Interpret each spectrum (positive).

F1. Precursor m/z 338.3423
(79.0545;11) (C6H7+)
(81.0701;31) (C6H9+)
(83.0858;67) (C6H11+)
(85.1014;21) (C6H13+)
(86.0603;9) (C4H8NO+)
(93.0702;15) (C7H9+)
(95.0857;48) (C7H11+)
(97.0650;18) (C6H9O+)
(97.1015;64) (C7H13+)
(100.0757;18) (C5H10NO+)
(107.0857;18) (C8H11+)
(109.1013;33) (C8H13+)
(111.0807;19) (C7H11O+)
(111.1171;29) (C8H15+)
(114.0917;25) (C6H12NO+)
(121.1014;28) (C9H13+)
(123.1171;16) (C9H15+)
(125.0964;13) (C8H13O+)
(125.1327;8) (C9H17+)
(128.1070;12) (C7H14NO+)
(135.1172;32) (C10H15+)
(137.1328;10) (C10H17+)
(139.1117;13) (C9H15O+)
(142.1231;8) (C8H16NO+)
(149.1327;32) (C11H17+)
(153.1270;10) (C10H17O+)
(156.1382;10) (C9H18NO+)
(163.1484;21) (C12H19+)
(177.1638;6) (C13H21+)
(184.1690;7) (C11H22NO+)
(191.1798;7)
(212.2015;9) (C13H26NO+)
(226.2164;8) (C14H28NO+)
(303.3051;44) (C22H39+)
(321.3156;52) (C22H41O+)
(338.3420;100) (C22H44NO+ (precursor))
Result: Composition C22H44NO+; not identified further. Class: Fatty Acyls. It comes off at 12.7 min.

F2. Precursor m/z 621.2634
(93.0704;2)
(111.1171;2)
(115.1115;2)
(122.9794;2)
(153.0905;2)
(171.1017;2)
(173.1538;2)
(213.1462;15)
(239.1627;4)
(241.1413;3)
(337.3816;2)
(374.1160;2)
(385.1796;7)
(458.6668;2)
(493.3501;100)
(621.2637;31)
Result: Unassigned. It comes off at 12.7 min.

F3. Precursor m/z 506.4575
(81.0703;9) (C6H9+)
(83.0857;5) (C6H11+)
(91.0545;8) (C7H7+)
(93.0700;89) (C7H9+)
(95.0494;4)
(95.0856;4)
(97.1014;6) (C7H13+)
(105.0700;11) (C8H9+)
(107.0856;16) (C8H11+)
(109.1013;8) (C8H13+)
(111.0807;7) (C7H11O+)
(111.1172;3)
(121.1013;3)
(122.9769;2)
(123.1167;8) (C9H15+)
(125.0964;5) (C8H13O+)
(133.1013;100) (C10H13+)
(137.1328;2)
(150.1288;2)
(151.1119;73) (C10H15O+)
(154.1225;3)
(168.1387;16) (C10H18NO+)
(169.1226;21) (C10H17O2+)
(186.1493;3)
(321.3141;6)
(338.3430;13) (C22H44NO+)
(371.1624;5)
(463.3737;2)
(488.4441;9)
Result: Composition C32H60NO3+; not identified further. It comes off at 12.9 min.

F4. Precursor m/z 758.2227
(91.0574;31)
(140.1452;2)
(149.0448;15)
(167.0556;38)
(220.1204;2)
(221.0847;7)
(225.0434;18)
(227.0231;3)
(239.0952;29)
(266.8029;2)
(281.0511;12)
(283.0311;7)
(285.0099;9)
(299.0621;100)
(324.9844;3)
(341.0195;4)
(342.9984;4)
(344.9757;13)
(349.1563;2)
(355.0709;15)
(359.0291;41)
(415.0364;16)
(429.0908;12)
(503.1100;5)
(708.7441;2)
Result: No confident match or formula. It comes off at 13.0 min.

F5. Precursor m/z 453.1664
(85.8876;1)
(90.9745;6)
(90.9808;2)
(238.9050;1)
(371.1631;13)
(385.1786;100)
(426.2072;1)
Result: No annotation. It comes off at 13.1 min.

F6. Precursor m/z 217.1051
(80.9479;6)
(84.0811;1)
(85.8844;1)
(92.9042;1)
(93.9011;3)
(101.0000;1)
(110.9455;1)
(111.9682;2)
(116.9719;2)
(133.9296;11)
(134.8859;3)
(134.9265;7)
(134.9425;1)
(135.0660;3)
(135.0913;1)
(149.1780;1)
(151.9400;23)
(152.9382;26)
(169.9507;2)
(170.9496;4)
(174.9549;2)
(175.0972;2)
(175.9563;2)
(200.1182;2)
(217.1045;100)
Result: No annotation. It comes off at 13.1 min.

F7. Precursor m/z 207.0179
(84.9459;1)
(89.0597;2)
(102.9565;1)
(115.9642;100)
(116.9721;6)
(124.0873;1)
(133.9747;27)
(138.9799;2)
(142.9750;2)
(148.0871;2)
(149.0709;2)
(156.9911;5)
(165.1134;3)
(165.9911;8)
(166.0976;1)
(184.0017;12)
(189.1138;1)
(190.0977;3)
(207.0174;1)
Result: Unassigned. It comes off at 13.1 min.

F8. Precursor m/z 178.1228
(83.0857;2) (C6H11+)
(86.0495;1)
(86.0683;1)
(88.0217;7)
(88.9685;1)
(90.9478;2)
(91.0543;14) (C7H7+)
(97.1011;3) (C7H13+)
(100.0757;1)
(105.0336;16) (C7H5O+)
(108.9505;1)
(113.9636;3)
(119.0493;44) (C8H7O+)
(122.0319;1)
(125.0963;1)
(128.9511;1)
(129.9527;3)
(131.9743;2)
(135.9451;2)
(136.9466;2)
(147.9627;2)
(149.0234;6)
(150.0269;23)
(153.9561;1)
(159.9700;1)
(178.1228;100) (C11H16NO+ (precursor))
Result: Composition C11H16NO+; not identified further. It comes off at 14.5 min.
Ranked candidates for C11H16NO [M]+: trimethyl(phenacyl)azanium, C[N+](C)(C)CC(=O)c1ccccc1, p=51%; other, p=49%

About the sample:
Source given for the study: environmental samples
Instrument: Q Exactive
Preparation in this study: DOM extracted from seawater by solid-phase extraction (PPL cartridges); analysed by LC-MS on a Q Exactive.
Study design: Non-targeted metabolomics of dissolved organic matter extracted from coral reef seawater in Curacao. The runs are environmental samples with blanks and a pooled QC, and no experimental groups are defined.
This injection: setting: coral reef; material: coral reef seawater dissolved organic matter; extract: solid-phase extraction (PPL); method: Q Exactive LC-MS
Data set: DOM - Curacao Coral Reef
